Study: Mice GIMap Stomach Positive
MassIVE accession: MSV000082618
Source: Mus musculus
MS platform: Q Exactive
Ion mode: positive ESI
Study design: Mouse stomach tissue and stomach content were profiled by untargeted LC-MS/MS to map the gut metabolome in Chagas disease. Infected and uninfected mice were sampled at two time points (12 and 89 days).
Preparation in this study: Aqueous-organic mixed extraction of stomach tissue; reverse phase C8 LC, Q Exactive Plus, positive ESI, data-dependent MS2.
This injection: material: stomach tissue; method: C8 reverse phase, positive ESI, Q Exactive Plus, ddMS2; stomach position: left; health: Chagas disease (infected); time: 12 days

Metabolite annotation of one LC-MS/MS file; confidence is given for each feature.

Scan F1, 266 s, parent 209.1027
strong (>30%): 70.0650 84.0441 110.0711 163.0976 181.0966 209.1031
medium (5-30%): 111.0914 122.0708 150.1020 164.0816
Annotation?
Peaks explained: 163.0976 C8H11N4+, 150.1020 C8H12N3+, 111.0914 C6H11N2+, 110.0711 C5H8N3+, 84.0441 C4H6NO+, 70.0650 C4H8N+. Ion formula C9H13N4O2+; adduct and structure open.
Ranked candidates for C9H14N4O3 [M+H-H2O]+: Carnosine, NCCC(=O)NC(Cc1cnc[nH]1)C(=O)O (0.22); not listed (0.78)

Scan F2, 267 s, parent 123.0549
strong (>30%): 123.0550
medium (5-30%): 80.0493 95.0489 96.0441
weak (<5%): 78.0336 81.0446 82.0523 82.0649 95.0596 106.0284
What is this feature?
Peaks explained: 106.0284 C6H4NO+, 96.0441 C5H6NO+, 80.0493 C5H6N+. C6H6N2O, [M+H]+: Nicotinamide or an isomer (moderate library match). NC(=O)c1cccnc1

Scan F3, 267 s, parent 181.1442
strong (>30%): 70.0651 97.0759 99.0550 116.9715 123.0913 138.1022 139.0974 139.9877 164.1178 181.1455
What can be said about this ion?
Peaks explained: 164.1178 C9H14N3+, 138.1022 C7H12N3+, 123.0913 C7H11N2+, 70.0651 C4H8N+. Best ion formula, uncertain: C9H17N4+.

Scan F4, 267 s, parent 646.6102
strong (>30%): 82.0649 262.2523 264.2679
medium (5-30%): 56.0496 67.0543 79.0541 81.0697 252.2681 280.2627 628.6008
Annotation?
[M+H]+ of Cer 42:3;O2, C42H79NO3 (rule-based lipid annotation).

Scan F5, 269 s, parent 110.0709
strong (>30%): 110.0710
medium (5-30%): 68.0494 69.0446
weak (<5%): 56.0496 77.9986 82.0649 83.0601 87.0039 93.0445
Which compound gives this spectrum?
Ion formula C5H8N3+; adduct and structure open.

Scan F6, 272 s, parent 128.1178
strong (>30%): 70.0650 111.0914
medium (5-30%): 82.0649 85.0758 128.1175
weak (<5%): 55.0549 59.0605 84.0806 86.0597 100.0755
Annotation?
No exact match. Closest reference: 2-(Piperazin-1-yl)ethanamine, NCCN1CCNCC1 ([M+H]+ 130.1339), shifted by -2.0157 (-H2). That gives C6H13N3 ([M+H]+). The scaffold is a hypothesis.

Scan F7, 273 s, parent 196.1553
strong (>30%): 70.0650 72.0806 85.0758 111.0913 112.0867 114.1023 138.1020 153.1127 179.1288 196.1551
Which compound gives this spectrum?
Ion formula C9H18N5+; adduct and structure open.

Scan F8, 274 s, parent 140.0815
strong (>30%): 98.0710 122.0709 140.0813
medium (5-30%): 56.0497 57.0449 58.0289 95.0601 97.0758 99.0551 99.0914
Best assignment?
Fragment formulas: 122.0709 C6H8N3+, 99.0551 C4H7N2O+, 98.0710 C4H8N3+, 58.0289 C2H4NO+. Ion formula C6H10N3O+; adduct and structure open.
